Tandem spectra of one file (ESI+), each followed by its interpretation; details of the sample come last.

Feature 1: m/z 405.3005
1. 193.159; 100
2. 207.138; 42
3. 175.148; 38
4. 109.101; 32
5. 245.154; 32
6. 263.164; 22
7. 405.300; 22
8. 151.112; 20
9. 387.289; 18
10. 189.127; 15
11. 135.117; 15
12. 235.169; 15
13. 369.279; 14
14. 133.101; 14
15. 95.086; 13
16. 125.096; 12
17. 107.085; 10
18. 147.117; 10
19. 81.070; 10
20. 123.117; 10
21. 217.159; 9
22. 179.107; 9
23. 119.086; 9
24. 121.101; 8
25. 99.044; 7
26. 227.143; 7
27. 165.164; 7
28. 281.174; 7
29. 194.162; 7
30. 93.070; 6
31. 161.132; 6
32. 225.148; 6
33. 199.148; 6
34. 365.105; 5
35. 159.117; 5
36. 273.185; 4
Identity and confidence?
Tentative composition C25H41O4+. Elutes at 10.7 min.
Annotated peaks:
- 405.300 precursor
- 387.289 C25H39O3+
- 369.279 C25H37O2+
- 281.174 C16H25O4+
- 273.185 C18H25O2+
- 263.164 C16H23O3+
- 245.154 C16H21O2+
- 235.169 C15H23O2+
- 225.148 C13H21O3+
- 217.159 C15H21O+
- 207.138 C13H19O2+
- 199.148 C15H19+
- 193.159 C13H21O+
- 189.127 C13H17O+
- 179.107 C11H15O2+
- 175.148 C13H19+
- 165.164 C12H21+
- 161.132 C12H17+
- 159.117 C12H15+
- 151.112 C10H15O+
- 147.117 C11H15+
- 135.117 C10H15+
- 133.101 C10H13+
- 125.096 C8H13O+
- 123.117 C9H15+
- 121.101 C9H13+
- 119.086 C9H11+
- 109.101 C8H13+
- 107.085 C8H11+
- 99.044 C5H7O2+
- 95.086 C7H11+
- 93.070 C7H9+
- 81.070 C6H9+

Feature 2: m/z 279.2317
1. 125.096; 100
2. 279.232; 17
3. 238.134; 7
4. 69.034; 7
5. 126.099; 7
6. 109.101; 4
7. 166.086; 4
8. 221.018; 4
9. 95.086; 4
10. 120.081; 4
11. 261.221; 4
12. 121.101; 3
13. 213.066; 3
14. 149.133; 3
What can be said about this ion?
The ion is C18H31O2+. Elutes at 10.6 min.
Annotated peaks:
- 279.232 precursor
- 125.096 C8H13O+
- 109.101 C8H13+
- 69.034 C4H5O+

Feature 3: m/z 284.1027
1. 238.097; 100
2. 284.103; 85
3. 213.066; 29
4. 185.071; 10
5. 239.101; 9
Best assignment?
Likely formula C15H13N3O3 ([M+H]+, ion C15H14N3O3+). Elutes at 10.7 min.
Structure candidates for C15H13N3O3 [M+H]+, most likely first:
- 2-(9H-pyrido[3,4-b]indole-3-carbonylamino)propanoic acid, CC(NC(=O)c1cc2c(cn1)[nH]c1ccccc12)C(=O)O (0.29)
- CC(NC(=O)c1nccc2c1[nH]c1ccccc12)C(=O)O (in silico) (0.15)
- other (0.56)
Annotated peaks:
- 284.103 precursor
- 238.097 C14H12N3O+
- 213.066 C12H9N2O2+
- 185.071 C11H9N2O+

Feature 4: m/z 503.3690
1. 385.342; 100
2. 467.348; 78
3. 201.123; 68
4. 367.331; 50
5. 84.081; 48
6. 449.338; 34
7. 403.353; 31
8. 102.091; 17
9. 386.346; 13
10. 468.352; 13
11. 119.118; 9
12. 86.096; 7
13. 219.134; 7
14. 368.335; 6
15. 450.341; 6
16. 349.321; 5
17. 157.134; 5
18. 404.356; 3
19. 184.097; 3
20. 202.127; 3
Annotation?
Tentative composition C26H51N2O7+. Elutes at 10.6 min.
Annotated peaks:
- 467.348 C26H47N2O5+
- 449.338 C26H45N2O4+
- 403.353 C22H47N2O4+
- 385.342 C22H45N2O3+
- 367.331 C22H43N2O2+
- 349.321 C22H41N2O+
- 219.134 C9H19N2O4+
- 201.123 C9H17N2O3+
- 157.134 C8H17N2O+
- 119.118 C5H15N2O+
- 102.091 C5H12NO+
- 86.096 C5H12N+
- 84.081 C5H10N+

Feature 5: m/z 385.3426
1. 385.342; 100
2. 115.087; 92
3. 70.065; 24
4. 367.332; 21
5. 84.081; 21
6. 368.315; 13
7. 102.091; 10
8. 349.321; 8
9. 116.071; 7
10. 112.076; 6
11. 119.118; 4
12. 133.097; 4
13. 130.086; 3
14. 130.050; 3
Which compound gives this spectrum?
The ion is C22H45N2O3+. Co-elutes with scan 4, which gives this ion as a fragment: possibly formed in the source. Elutes at 10.6 min.
Annotated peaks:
- 385.342 precursor
- 368.315 C22H42NO3+
- 367.332 C22H43N2O2+
- 349.321 C22H41N2O+
- 133.097 C5H13N2O2+
- 119.118 C5H15N2O+
- 116.071 C5H10NO2+
- 115.087 C5H11N2O+
- 112.076 C6H10NO+
- 102.091 C5H12NO+
- 84.081 C5H10N+
- 70.065 C4H8N+

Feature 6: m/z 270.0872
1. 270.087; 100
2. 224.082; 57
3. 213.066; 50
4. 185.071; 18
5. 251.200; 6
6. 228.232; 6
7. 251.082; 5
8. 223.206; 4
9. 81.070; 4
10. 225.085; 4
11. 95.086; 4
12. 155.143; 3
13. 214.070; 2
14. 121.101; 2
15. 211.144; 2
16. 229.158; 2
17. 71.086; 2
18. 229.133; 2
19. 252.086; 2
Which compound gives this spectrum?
Likely formula C14H11N3O3 ([M+H]+, ion C14H12N3O3+). Class: Carboxylic acids and derivatives. Elutes at 10.4 min.
Structure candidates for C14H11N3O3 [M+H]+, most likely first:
- O=C(O)CNC(=O)c1nccc2c1[nH]c1ccccc12 (in silico) (0.13)
- O=C(O)CNC(=O)c1cc2c(cn1)[nH]c1ccccc12 (in silico) (0.07)
- other (0.80)
Annotated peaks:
- 270.087 precursor
- 224.082 C13H10N3O+
- 213.066 C12H9N2O2+
- 185.071 C11H9N2O+

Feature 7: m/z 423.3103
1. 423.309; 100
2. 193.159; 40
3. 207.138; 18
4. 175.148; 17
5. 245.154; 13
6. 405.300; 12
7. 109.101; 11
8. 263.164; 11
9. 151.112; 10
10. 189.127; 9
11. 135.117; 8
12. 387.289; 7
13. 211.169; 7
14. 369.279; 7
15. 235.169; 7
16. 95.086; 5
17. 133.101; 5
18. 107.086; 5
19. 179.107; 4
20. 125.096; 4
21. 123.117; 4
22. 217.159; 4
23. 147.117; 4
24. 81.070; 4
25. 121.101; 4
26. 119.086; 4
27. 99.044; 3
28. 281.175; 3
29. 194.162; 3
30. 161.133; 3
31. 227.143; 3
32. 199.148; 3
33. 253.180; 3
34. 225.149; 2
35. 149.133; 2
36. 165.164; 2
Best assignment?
The ion is C25H43O5+. Elutes at 10.7 min.
Annotated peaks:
- 423.309 precursor
- 405.300 C25H41O4+
- 387.289 C25H39O3+
- 369.279 C25H37O2+
- 281.175 C16H25O4+
- 263.164 C16H23O3+
- 253.180 C15H25O3+
- 235.169 C15H23O2+
- 227.143 C16H19O+
- 225.149 C13H21O3+
- 217.159 C15H21O+
- 211.169 C13H23O2+
- 207.138 C13H19O2+
- 199.148 C15H19+
- 193.159 C13H21O+
- 189.127 C13H17O+
- 179.107 C11H15O2+
- 175.148 C13H19+
- 165.164 C12H21+
- 161.133 C12H17+
- 151.112 C10H15O+
- 149.133 C11H17+
- 147.117 C11H15+
- 135.117 C10H15+
- 133.101 C10H13+
- 125.096 C8H13O+
- 123.117 C9H15+
- 121.101 C9H13+
- 119.086 C9H11+
- 109.101 C8H13+
- 107.086 C8H11+
- 99.044 C5H7O2+
- 95.086 C7H11+
- 81.070 C6H9+

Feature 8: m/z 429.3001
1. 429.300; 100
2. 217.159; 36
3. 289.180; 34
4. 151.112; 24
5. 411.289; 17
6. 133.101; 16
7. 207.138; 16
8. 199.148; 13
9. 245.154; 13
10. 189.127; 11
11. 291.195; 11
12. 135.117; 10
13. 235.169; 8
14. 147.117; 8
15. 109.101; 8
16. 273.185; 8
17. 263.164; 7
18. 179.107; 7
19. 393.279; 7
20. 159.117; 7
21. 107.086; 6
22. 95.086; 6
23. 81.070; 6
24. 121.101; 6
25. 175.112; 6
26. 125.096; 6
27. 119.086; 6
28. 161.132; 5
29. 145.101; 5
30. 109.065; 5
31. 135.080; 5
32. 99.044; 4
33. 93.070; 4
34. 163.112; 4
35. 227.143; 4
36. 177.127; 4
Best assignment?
The ion is C27H41O4+. Elutes at 10.4 min.
Annotated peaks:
- 429.300 precursor
- 411.289 C27H39O3+
- 393.279 C27H37O2+
- 291.195 C18H27O3+
- 289.180 C18H25O3+
- 273.185 C18H25O2+
- 263.164 C16H23O3+
- 245.154 C16H21O2+
- 235.169 C15H23O2+
- 227.143 C16H19O+
- 217.159 C15H21O+
- 207.138 C13H19O2+
- 199.148 C15H19+
- 189.127 C13H17O+
- 179.107 C11H15O2+
- 177.127 C12H17O+
- 175.112 C12H15O+
- 163.112 C11H15O+
- 161.132 C12H17+
- 159.117 C12H15+
- 151.112 C10H15O+
- 147.117 C11H15+
- 145.101 C11H13+
- 135.117 C10H15+
- 135.080 C9H11O+
- 133.101 C10H13+
- 125.096 C8H13O+
- 121.101 C9H13+
- 119.086 C9H11+
- 109.101 C8H13+
- 109.065 C7H9O+
- 107.086 C8H11+
- 99.044 C5H7O2+
- 95.086 C7H11+
- 93.070 C7H9+
- 81.070 C6H9+

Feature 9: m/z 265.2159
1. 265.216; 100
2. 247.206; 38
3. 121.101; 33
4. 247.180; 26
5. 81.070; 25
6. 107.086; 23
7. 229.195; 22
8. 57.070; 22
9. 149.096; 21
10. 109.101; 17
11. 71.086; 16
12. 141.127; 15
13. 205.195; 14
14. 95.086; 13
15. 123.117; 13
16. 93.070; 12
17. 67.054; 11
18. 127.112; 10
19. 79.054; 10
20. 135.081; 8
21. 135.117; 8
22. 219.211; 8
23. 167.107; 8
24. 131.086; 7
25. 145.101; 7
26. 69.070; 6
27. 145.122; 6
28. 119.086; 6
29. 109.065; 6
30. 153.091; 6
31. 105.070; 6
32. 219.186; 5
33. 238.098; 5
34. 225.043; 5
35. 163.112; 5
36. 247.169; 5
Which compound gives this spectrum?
The ion is C17H29O2+. Elutes at 10.5 min.
Annotated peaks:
- 265.216 precursor
- 247.206 C17H27O+
- 229.195 C17H25+
- 219.211 C16H27+
- 205.195 C15H25+
- 167.107 C10H15O2+
- 163.112 C11H15O+
- 153.091 C9H13O2+
- 149.096 C10H13O+
- 145.122 C8H17O2+
- 145.101 C11H13+
- 141.127 C9H17O+
- 135.117 C10H15+
- 135.081 C9H11O+
- 131.086 C10H11+
- 127.112 C8H15O+
- 123.117 C9H15+
- 121.101 C9H13+
- 119.086 C9H11+
- 109.101 C8H13+
- 109.065 C7H9O+
- 107.086 C8H11+
- 105.070 C8H9+
- 95.086 C7H11+
- 93.070 C7H9+
- 81.070 C6H9+
- 79.054 C6H7+
- 71.086 C5H11+
- 69.070 C5H9+
- 67.054 C5H7+
- 57.070 C4H9+

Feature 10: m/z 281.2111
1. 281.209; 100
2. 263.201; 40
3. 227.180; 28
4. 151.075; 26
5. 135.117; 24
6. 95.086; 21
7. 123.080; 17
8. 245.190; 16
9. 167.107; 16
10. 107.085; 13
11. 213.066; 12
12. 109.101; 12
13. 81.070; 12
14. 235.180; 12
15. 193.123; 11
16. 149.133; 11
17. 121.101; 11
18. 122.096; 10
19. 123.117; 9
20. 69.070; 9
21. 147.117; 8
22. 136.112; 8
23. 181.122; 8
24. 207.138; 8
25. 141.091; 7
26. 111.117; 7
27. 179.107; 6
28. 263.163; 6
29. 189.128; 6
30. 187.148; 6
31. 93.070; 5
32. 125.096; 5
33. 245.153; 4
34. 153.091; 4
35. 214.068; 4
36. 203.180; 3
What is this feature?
The ion is C17H29O3+. Elutes at 10.7 min.
Annotated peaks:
- 281.209 precursor
- 263.201 C17H27O2+
- 245.190 C17H25O+
- 227.180 C17H23+
- 207.138 C13H19O2+
- 203.180 C15H23+
- 193.123 C12H17O2+
- 187.148 C14H19+
- 181.122 C11H17O2+
- 179.107 C11H15O2+
- 167.107 C10H15O2+
- 153.091 C9H13O2+
- 151.075 C9H11O2+
- 149.133 C11H17+
- 147.117 C11H15+
- 141.091 C8H13O2+
- 135.117 C10H15+
- 125.096 C8H13O+
- 123.117 C9H15+
- 123.080 C8H11O+
- 121.101 C9H13+
- 111.117 C8H15+
- 109.101 C8H13+
- 107.085 C8H11+
- 95.086 C7H11+
- 93.070 C7H9+
- 81.070 C6H9+
- 69.070 C5H9+

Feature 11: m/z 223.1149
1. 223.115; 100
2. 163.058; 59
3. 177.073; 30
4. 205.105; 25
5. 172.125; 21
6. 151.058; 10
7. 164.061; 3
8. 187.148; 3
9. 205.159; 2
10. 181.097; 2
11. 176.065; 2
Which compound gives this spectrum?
The ion is C13H19OS+. Class: Thiophenols. Elutes at 10.7 min.
Annotated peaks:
- 223.115 precursor
- 205.105 C13H17S+
- 177.073 C11H13S+
- 172.125 C13H16+•
- 163.058 C10H11S+
- 151.058 C9H11S+

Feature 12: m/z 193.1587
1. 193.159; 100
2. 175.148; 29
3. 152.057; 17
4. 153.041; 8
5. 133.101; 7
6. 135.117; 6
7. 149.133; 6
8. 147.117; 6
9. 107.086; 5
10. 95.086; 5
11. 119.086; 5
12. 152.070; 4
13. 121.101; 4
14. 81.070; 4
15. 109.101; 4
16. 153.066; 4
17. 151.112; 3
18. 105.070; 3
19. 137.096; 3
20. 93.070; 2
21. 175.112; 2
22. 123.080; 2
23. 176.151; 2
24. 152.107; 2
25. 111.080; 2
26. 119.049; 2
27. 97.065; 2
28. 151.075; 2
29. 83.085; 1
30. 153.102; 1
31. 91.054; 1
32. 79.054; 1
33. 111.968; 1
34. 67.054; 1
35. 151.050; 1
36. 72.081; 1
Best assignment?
The ion is C13H21O+. Elutes at 10.5 min.
Annotated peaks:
- 193.159 precursor
- 175.148 C13H19+
- 151.112 C10H15O+
- 149.133 C11H17+
- 147.117 C11H15+
- 137.096 C9H13O+
- 135.117 C10H15+
- 133.101 C10H13+
- 123.080 C8H11O+
- 121.101 C9H13+
- 119.086 C9H11+
- 111.080 C7H11O+
- 109.101 C8H13+
- 107.086 C8H11+
- 105.070 C8H9+
- 97.065 C6H9O+
- 95.086 C7H11+
- 93.070 C7H9+
- 83.085 C6H11+
- 81.070 C6H9+

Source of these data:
Sample origin: Micromonospora chokoriensis
Mass spectrometer: Q Exactive
Run details: method: Q Exactive; extract: Bligh and Dyer extraction, lower layer, methanol reconstituted; medium: A1 agar
Data set: Micromonospora DesFerrioxamines
Keywords: Micromonospora, Desferrioxamine, Ferrioxamine
MassIVE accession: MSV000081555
